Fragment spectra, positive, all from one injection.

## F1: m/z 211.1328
81.0705/0.09 = C6H9+;83.0497/0.21 = C5H7O+;83.0861/0.21 = C6H11+;93.0703/0.07 = C7H9+;95.0496/0.11 = C6H7O+;95.0859/0.09 = C7H11+;98.9846/0.17;99.0445/0.16 = C5H7O2+;
105.0338/0.19 = C7H5O+;107.0858/0.07 = C8H11+;111.0444/1.00 = C6H7O2+;112.0478/0.07;133.1013/0.09 = C10H13+ (loss of C2H6O3);135.1167/0.08 = C10H15+ (loss of C2H4O3);149.0597/0.36 = C9H9O2+ (loss of C3H10O);153.0910/0.10 = C9H13O2+ (loss of C3H6O);
193.1223/0.22 = C12H17O2+ (loss of H2O);211.1328/0.70 = precursor
-> The ion is C12H19O3+. (p = 1.00). Retention time: 252 s.

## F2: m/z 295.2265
81.0705/0.62 = C6H9+;93.0704/0.62 = C7H9+;95.0860/0.86 = C7H11+;99.0809/0.42 = C6H11O+;107.0859/0.79 = C8H11+;109.1015/0.55 = C8H13+;119.0858/0.33 = C9H11+;121.1014/0.90 = C9H13+;
123.0807/0.41;125.0963/0.44;135.1168/0.58 = C10H15+;137.0960/0.30 = C9H13O+;149.1326/0.33 = C11H17+;171.1379/0.62 = C10H19O2+;177.1638/1.00 = C13H21+;209.1171/0.30 = C12H17O3+ (loss of C6H14);
211.0753/0.73;277.2159/0.78 = C18H29O2+ (loss of H2O)
-> Likely formula C18H30O3 ([M+H]+, ion C18H31O3+). (p = 0.92). Retention time: 260 s.

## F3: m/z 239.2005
81.0705/0.77 = C6H9+;83.0861/0.30 = C6H11+;93.0704/0.18 = C7H9+;95.0860/0.99 = C7H11+;97.1017/0.26 = C7H13+;105.0339/0.47;107.0858/0.18 = C8H11+;109.1015/0.52 = C8H13+;
119.0857/0.23 = C9H11+;121.1013/0.25 = C9H13+;123.1170/0.24 = C9H15+;133.1013/0.22;147.1168/0.18;163.0752/0.45;203.1793/0.30 = C15H23+ (loss of 2 H2O);211.2055/1.00 = C14H27O+ (loss of CO);
212.2092/0.19;221.1897/0.21 = C15H25O+ (loss of H2O)
-> The ion is C15H27O2+. (p = 1.00). Retention time: 277 s.

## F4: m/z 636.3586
83.0497/0.04;101.0601/0.21 = C5H9O2+;111.0443/0.51 = C6H7O2+;112.0477/0.03;129.0547/0.64 = C6H9O3+;130.0579/0.04;147.0651/0.24 = C6H11O4+;183.1015/0.24 = C10H15O3+;
184.1048/0.03;201.1120/1.00 = C10H17O4+;202.1153/0.12;255.1586/0.06 = C14H23O4+;311.1481/0.04;329.1591/0.17 = C16H25O7+;330.1627/0.03;401.2168/0.25 = C20H33O8+;
402.2201/0.06;529.2638/0.05
-> Likely formula C30H50O13 ([M+NH4]+, ion C30H54NO13+). (p = 0.95). Retention time: 279 s.
Structure candidates for C30H50O13 [M+NH4]+, most likely first: O=C(O)CCCCC(=O)OCCCCOC(=O)CCCCC(=O)OCCCCOC(=O)CCCCC(=O)OCCCCO (in silico) 0.19; other 0.81

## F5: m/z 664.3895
97.1017/0.15 = C7H13+;101.0602/0.36 = C5H9O2+;107.0857/0.17 = C8H11+;111.0444/0.73 = C6H7O2+;125.0962/0.23;129.0548/0.71 = C6H9O3+;147.0652/0.47 = C6H11O4+;155.0702/0.36 = C8H11O3+;
173.0810/0.74 = C8H13O4+;183.1017/0.32 = C10H15O3+;184.0733/0.23 = C9H12O4+•;189.1123/0.16 = C9H17O4+;201.1121/1.00 = C10H17O4+;202.1156/0.18;227.1270/0.31 = C12H19O4+;245.1374/0.19 = C12H21O5+;
373.1853/0.25 = C18H29O8+;401.2172/0.22 = C20H33O8+
-> Likely formula C32H54O13 ([M+NH4]+, ion C32H58NO13+). (p = 0.97). Retention time: 280 s.

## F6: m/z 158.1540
88.0762/0.02 = C4H10NO+ (loss of C5H10);95.0859/0.01;97.0653/0.01;102.0917/0.34 = C5H12NO+ (loss of C4H8);103.0950/0.02;116.1071/0.01;158.1539/1.00 = precursor
-> Likely formula C9H19NO ([M+H]+, ion C9H20NO+). (p = 0.94). Retention time: 242 s.

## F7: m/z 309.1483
105.0703/0.14 = C8H9+;107.0495/0.46 = C7H7O+;131.0494/0.14 = C9H7O+;133.0649/0.50 = C9H9O+;137.0597/0.61 = C8H9O2+;147.0441/0.20 = C9H7O2+;147.0804/0.19 = C10H11O+;161.0597/0.37 = C10H9O2+;
162.0675/0.63 = C10H10O2+•;163.0746/0.16 = C10H11O2+;185.0961/0.20 = C13H13O+;229.0857/0.21 = C14H13O3+ (loss of C6H8);235.0752/0.48 = C16H11O2+ (loss of C4H10O);249.1270/0.15 = C18H17O+ (loss of C2H4O2);255.1015/0.18 = C16H15O3+ (loss of C4H6);267.1013/0.23 = C17H15O3+ (loss of C3H6);
277.1220/0.20 = C19H17O2+ (loss of CH4O);309.1481/1.00 = precursor
-> The ion is C20H21O3+. (p = 0.98). Retention time: 272 s.

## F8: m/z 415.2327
79.0548/0.08 = C6H7+;81.0705/0.07 = C6H9+;83.0861/0.24 = C6H11+;97.1016/0.80 = C7H13+;98.1049/0.07;107.0858/0.20 = C8H11+;125.0962/1.00;126.0995/0.11;
135.0804/0.09;153.0910/0.08 = C9H13O2+;167.0701/0.07 = C9H11O3+;171.1014/0.15 = C9H15O3+;189.1120/0.78 = C9H17O4+;190.1154/0.10;227.1276/0.45 = C12H19O4+;228.1310/0.07;
397.2217/0.10 = C21H33O7+ (loss of H2O);415.2325/0.46 = precursor
-> The ion is C21H35O8+. (p = 0.94). Retention time: 243 s.

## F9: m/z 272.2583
81.0706/0.01;85.0655/0.01;85.1017/0.02 = C6H13+;95.0861/0.01 = C7H11+;97.1017/0.01;102.0552/0.01;104.0710/0.22 = C4H10NO2+;105.0746/0.01;
127.1117/0.01;151.1118/0.01;199.0962/0.01;237.1847/0.01;254.2475/0.03 = C16H32NO+ (loss of H2O);255.2515/0.01;272.2583/1.00 = precursor
-> The ion is C16H34NO2+. (p = 1.00). Retention time: 272 s.

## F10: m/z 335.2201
81.0706/0.06 = C6H9+;93.0704/0.06 = C7H9+;95.0860/0.08 = C7H11+;107.0859/0.16 = C8H11+;109.0653/0.05 = C7H9O+;109.1015/0.05 = C8H13+;111.0809/0.05 = C7H11O+;121.1014/0.06 = C9H13+;
123.0808/0.06;125.0962/0.08;133.1012/0.04 = C10H13+;135.0808/0.04;149.0981/0.05;151.1118/0.05 = C10H15O+;167.1066/0.14 = C10H15O2+;201.1146/0.05;
317.2152/0.05;335.2249/1.00 = precursor
-> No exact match. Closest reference: FA 18:3;O2 ([M+H-H2O]+ 293.2111), shifted by +42.0106 (+C2H2O). Ion formula C20H31O4+. The formula is firmer than the structure. Retention time: 262 s.

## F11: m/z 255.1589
83.0861/0.02;95.0860/0.05 = C7H11+;107.0858/0.03;109.1015/0.16 = C8H13+;111.0807/0.03;125.0962/0.05;135.0805/0.04;137.0961/0.07 = C9H13O+;
139.0754/0.12 = C8H11O2+;149.1325/0.12 = C11H17+;151.1481/0.11 = C11H19+;153.0909/0.03;167.1430/0.08 = C11H19O+ (loss of C3H4O3);191.1431/0.04;193.1587/0.04;195.1380/1.00 = C12H19O2+ (loss of C2H4O2);
196.1413/0.16;255.1587/0.11 = precursor
-> The ion is C14H23O4+. (p = 0.99). Retention time: 253 s.

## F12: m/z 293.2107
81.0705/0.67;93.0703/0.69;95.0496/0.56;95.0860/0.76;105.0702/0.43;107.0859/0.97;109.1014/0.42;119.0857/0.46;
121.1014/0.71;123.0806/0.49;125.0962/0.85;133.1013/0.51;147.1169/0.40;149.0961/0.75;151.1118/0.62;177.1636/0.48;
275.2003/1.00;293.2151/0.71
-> No annotation. Retention time: 274 s.

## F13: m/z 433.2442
83.0861/0.11 = C6H11+;97.1016/0.42 = C7H13+;107.0859/0.12 = C8H11+;125.0962/0.63;126.0995/0.06;135.0804/0.07;143.1066/0.05 = C8H15O2+;153.0909/0.07 = C9H13O2+;
171.1014/0.11 = C9H15O3+;189.1120/0.60 = C9H17O4+;190.1152/0.07;227.1276/1.00 = C12H19O4+;228.1310/0.16;245.1381/0.41 = C12H21O5+;246.1414/0.06;397.2219/0.17 = C21H33O7+ (loss of 2 H2O);
415.2323/0.39 = C21H35O8+ (loss of H2O);416.2357/0.12
-> Best ion formula, uncertain: C21H37O9+. Retention time: 244 s.

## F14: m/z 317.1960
81.0704/0.14 = C6H9+;83.0497/0.18 = C5H7O+;93.0703/0.19 = C7H9+;95.0859/0.18 = C7H11+;97.0652/0.11 = C6H9O+;101.0601/0.81 = C5H9O2+;107.0859/0.16 = C8H11+;109.1015/0.11 = C8H13+;
111.0443/1.00 = C6H7O2+;111.0809/0.12 = C7H11O+;112.0476/0.08;129.0547/0.71 = C6H9O3+;135.1168/0.47 = C10H15+;147.0651/0.48 = C6H11O4+;153.1273/0.61 = C10H17O+;154.1310/0.08;
171.1380/0.38 = C10H19O2+;281.1743/0.13 = C16H25O4+ (loss of 2 H2O)
-> Likely formula C16H28O6 ([M+H]+, ion C16H29O6+). (p = 0.96). Retention time: 258 s.

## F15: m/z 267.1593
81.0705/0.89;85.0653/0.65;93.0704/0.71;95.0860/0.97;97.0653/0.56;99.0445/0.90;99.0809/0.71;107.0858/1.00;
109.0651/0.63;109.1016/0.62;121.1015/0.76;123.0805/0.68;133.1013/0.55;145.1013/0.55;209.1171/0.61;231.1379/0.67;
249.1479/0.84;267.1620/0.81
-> No confident match or formula. Retention time: 250 s.

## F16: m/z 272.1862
95.0860/0.03;109.1015/0.08 = C8H13+;125.0960/0.02;135.0805/0.02;137.0962/0.04;139.0754/0.06 = C8H11O2+;149.1324/0.05 = C11H17+;151.1481/0.05 = C11H19+;
159.0203/0.03;167.1431/0.04;191.1432/0.02;193.1586/0.03;195.1380/1.00 = C12H19O2+ (loss of C2H7NO2);196.1414/0.16;237.1483/0.02;255.1588/0.56 = C14H23O4+ (loss of NH3);
256.1623/0.11
-> Likely formula C14H22O4 ([M+NH4]+, ion C14H26NO4+). (p = 0.99). Retention time: 254 s.
Structure candidates for C14H22O4 [M+NH4]+, most likely first: CCC1(C(C)C)OC(=O)C(=C(C)OC(C)=O)C1C 0.17; CC(C)(C)CC(C)(C)C1=CC(=O)OC1CC(=O)O 0.06; CCC1(CC)OC(=O)C(=C(C)OC(C)=O)C1(C)C 0.05; other 0.72

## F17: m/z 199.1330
79.0548/0.20 = C6H7+;81.0704/0.12 = C6H9+;83.0497/0.04;83.0861/0.37 = C6H11+;84.0893/0.03;91.0548/0.03;93.0703/0.15 = C7H9+;97.1016/1.00 = C7H13+;
98.1049/0.08;107.0858/0.42 = C8H11+ (loss of C3H8O3);108.0892/0.04;109.1015/0.04 = C8H13+ (loss of C3H6O3);111.0807/0.05 = C7H11O+ (loss of C4H8O2);125.0962/0.67;126.0995/0.07;135.0804/0.15;
153.0909/0.04;158.1539/0.15
-> The ion is C11H19O3+. (p = 1.00). Retention time: 242 s.
Structure candidates for C11H20O4 [M+H-H2O]+, most likely first: azelaic acid monoethyl ester, CCOC(=O)CCCCCCCC(=O)O 0.30; other 0.70

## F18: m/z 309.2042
81.0705/0.40 = C6H9+;93.0704/0.50 = C7H9+;95.0860/0.48 = C7H11+;99.0445/1.00 = C5H7O2+;99.0809/0.42 = C6H11O+;107.0859/0.53 = C8H11+;109.0651/0.39 = C7H9O+;109.1015/0.40 = C8H13+;
121.1013/0.42 = C9H13+;123.0807/0.43;125.0962/0.45;127.1119/0.45 = C8H15O+;133.1013/0.34 = C10H13+;155.1067/0.36 = C9H15O2+;163.1113/0.34 = C11H15O+;205.1221/0.70 = C13H17O2+;
223.1326/0.52 = C13H19O3+ (loss of C5H10O);291.1946/0.71 = C18H27O3+ (loss of H2O)
-> The ion is C18H29O4+. (p = 0.99). Retention time: 264 s.

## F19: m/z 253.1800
81.0705/0.71 = C6H9+;87.0447/0.40 = C4H7O2+;93.0704/0.67 = C7H9+;95.0860/0.83 = C7H11+;107.0859/1.00 = C8H11+;109.0651/0.38 = C7H9O+;109.1015/0.77 = C8H13+;119.0856/0.38 = C9H11+;
121.1014/0.44 = C9H13+;123.0807/0.36;133.1012/0.48 = C10H13+;135.0804/0.79;137.1325/0.51 = C10H17+;149.0599/0.73;217.1588/0.39 = C15H21O+ (loss of 2 H2O);235.1693/0.66 = C15H23O2+ (loss of H2O);
237.1118/0.52;253.1792/0.48 = precursor
-> Likely formula C15H24O3 ([M+H]+, ion C15H25O3+). (p = 0.94). Retention time: 237 s.

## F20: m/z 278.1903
81.0705/0.09 = C6H9+;91.0547/0.33 = C7H7+;93.0703/0.10 = C7H9+;95.0859/0.12 = C7H11+;105.0702/0.31 = C8H9+;107.0859/0.09 = C8H11+;109.0651/0.20;117.0701/0.23 = C9H9+;
125.0962/0.13;127.1121/0.10;133.1013/0.10 = C10H13+;149.0233/0.12;175.1118/0.10;191.0880/0.11;215.0751/0.26;233.1325/0.38 = C18H17+ (loss of C2H7N);
261.1844/0.10;278.1902/1.00 = precursor
-> The ion is C20H24N+. (p = 0.98). Retention time: 248 s.

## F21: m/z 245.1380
79.0548/0.08 = C6H7+;81.0705/0.09 = C6H9+;83.0861/0.23 = C6H11+;93.0703/0.07 = C7H9+;97.1016/0.79 = C7H13+;107.0858/0.22 = C8H11+;109.1016/0.06 = C8H13+;124.0871/0.17;
125.0962/1.00;126.0995/0.12;135.0804/0.11;143.1064/0.06;153.0909/0.09 = C9H13O2+ (loss of C3H8O3);171.1015/0.16 = C9H15O3+ (loss of C3H6O2);189.1120/0.83 = C9H17O4+ (loss of C3H4O);190.1152/0.11;
227.1264/0.10;245.1378/0.76 = precursor
-> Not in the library, but it fragments like Diethyl 2-methyl-3-oxosuccinate (CCOC(=O)C(=O)C(C)C(=O)OCC) offset by +42.0470 = +C3H6. That gives C12H20O5 ([M+H]+). Treat the relationship as a lead only. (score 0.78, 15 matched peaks). Retention time: 238 s.

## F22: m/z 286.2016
81.0704/0.09 = C6H9+;85.0290/0.05 = C4H5O2+;86.0970/0.43 = C5H12N+;91.0546/0.06 = C7H7+;93.0704/0.27 = C7H9+;95.0860/0.43 = C7H11+;101.0601/0.06 = C5H9O2+;107.0859/0.05 = C8H11+;
109.1015/0.22 = C8H13+;111.0807/0.08 = C7H11O+;113.0597/0.05 = C6H9O2+;119.0857/0.19 = C9H11+;125.0965/0.05;132.1020/0.26 = C6H14NO2+;137.0961/0.26 = C9H13O+;155.1066/1.00 = C9H15O2+;
156.1100/0.14;226.2171/0.05
-> The ion is C15H28NO4+. (p = 1.00). Retention time: 250 s.

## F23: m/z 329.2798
84.0814/1.00 = C5H10N+;85.0846/0.07;95.0860/0.02;129.1023/0.03 = C6H13N2O+;130.0864/0.12 = C6H12NO2+;147.1127/0.07 = C6H15N2O2+;240.2321/0.02;266.2476/0.16 = C17H32NO+ (loss of CH5NO2);
267.2510/0.04;329.2797/0.24 = precursor
-> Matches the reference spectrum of Lauroyl Lysine. Formula C18H36N2O3, ion [M+H]+, structure CCCCCCCCCCCC(=O)NCCCCC(N)C(=O)O. Ambiguous: Lys-C12:0 fits too. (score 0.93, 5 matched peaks). Retention time: 256 s.

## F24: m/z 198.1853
79.0548/0.15 = C6H7+;81.0704/0.09 = C6H9+;83.0498/0.03 = C5H7O+;83.0861/0.28 = C6H11+;91.0546/0.03 = C7H7+;93.0703/0.16 = C7H9+;97.1016/0.70 = C7H13+;98.1048/0.03;
107.0858/0.33 = C8H11+ (loss of C4H13NO);109.1015/0.03;111.0807/0.04 = C7H11O+ (loss of C5H13N);117.0701/0.03;125.0962/0.45;135.0804/0.14;140.0468/0.03;153.0909/0.05;
158.1538/0.03;198.1852/1.00 = precursor
-> The ion is C12H24NO+. (p = 0.99). Retention time: 240 s.

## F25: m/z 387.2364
79.0548/0.22 = C6H7+;81.0705/0.32 = C6H9+;83.0862/0.27 = C6H11+;93.0705/0.23 = C7H9+;95.0859/0.29 = C7H11+;97.1016/0.77 = C7H13+;99.0444/0.26 = C5H7O2+;107.0859/0.42 = C8H11+;
125.0963/1.00;137.0597/0.43 = C8H9O2+;143.1067/0.22 = C8H15O2+;165.0909/0.23 = C10H13O2+;167.0703/0.35 = C9H11O3+;189.1122/0.58 = C9H17O4+;266.2474/0.30;284.2584/0.51;
337.1072/0.27;387.2386/0.45 = precursor
-> The ion is C20H35O7+. (p = 0.97). Retention time: 234 s.

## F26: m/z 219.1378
93.0703/0.05 = C7H9+;95.0862/0.05 = C7H11+;97.0289/0.10 = C5H5O2+;105.0703/0.05 = C8H9+;107.0860/0.05 = C8H11+;109.0651/0.04 = C7H9O+;119.0858/0.06 = C9H11+;121.1014/0.05 = C9H13+ (loss of C5H6O2);
131.0857/0.05 = C10H11+ (loss of C4H8O2);133.1012/0.06 = C10H13+ (loss of C4H6O2);135.0805/0.06;161.0982/0.05;161.1324/0.05 = C12H17+ (loss of C2H2O2);163.0753/0.17 = C10H11O2+ (loss of C4H8);173.1347/0.05;177.0910/0.06 = C11H13O2+ (loss of C3H6);
191.1430/0.12 = C13H19O+ (loss of CO);219.1378/1.00 = precursor
-> The ion is C14H19O2+. (p = 0.98). Retention time: 267 s.

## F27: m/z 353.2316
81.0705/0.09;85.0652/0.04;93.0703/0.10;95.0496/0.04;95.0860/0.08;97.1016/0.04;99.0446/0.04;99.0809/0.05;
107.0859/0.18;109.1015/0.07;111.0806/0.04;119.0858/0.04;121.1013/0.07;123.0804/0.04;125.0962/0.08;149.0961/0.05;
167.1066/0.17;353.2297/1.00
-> Unassigned. Retention time: 271 s.

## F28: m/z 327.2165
81.0704/0.23 = C6H9+;93.0703/0.25 = C7H9+;95.0860/0.34 = C7H11+;97.1016/0.18 = C7H13+;99.0445/0.20 = C5H7O2+;99.0808/0.20 = C6H11O+;105.0701/0.18 = C8H9+;107.0858/1.00 = C8H11+;
109.1015/0.25 = C8H13+;121.1014/0.25 = C9H13+;125.0963/0.28;137.0597/0.18 = C8H9O2+;139.1117/0.22 = C9H15O+;149.0961/0.24 = C10H13O+;157.1221/0.17 = C9H17O2+;167.1066/0.83 = C10H15O2+;
291.1947/0.26 = C18H27O3+ (loss of 2 H2O);293.2154/0.38
-> Likely formula C18H30O5 ([M+H]+, ion C18H31O5+). (p = 0.94). Retention time: 249 s.

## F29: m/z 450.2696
83.0860/0.07 = C6H11+;97.1016/0.26 = C7H13+;99.0444/0.05 = C5H7O2+;107.0858/0.10 = C8H11+;125.0962/0.47;135.0804/0.05;153.0908/0.05 = C9H13O2+;171.1015/0.11 = C9H15O3+;
189.1120/0.47 = C9H17O4+;190.1153/0.05;227.1276/1.00 = C12H19O4+;228.1310/0.17;245.1380/0.46 = C12H21O5+;246.1414/0.07;397.2218/0.20 = C21H33O7+ (loss of 2 H2O + NH3);398.2249/0.06;
415.2322/0.59 = C21H35O8+ (loss of H2O + NH3);416.2356/0.18
-> Best ion formula, uncertain: C21H40NO9+. Retention time: 244 s.

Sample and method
Listed for the study as a whole: Homo sapiens, environmental samples
Acquired on: Orbitrap (Q-Exactive)
Preparation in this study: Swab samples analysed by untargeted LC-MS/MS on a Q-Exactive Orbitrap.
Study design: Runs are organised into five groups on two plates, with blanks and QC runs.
Material: swab
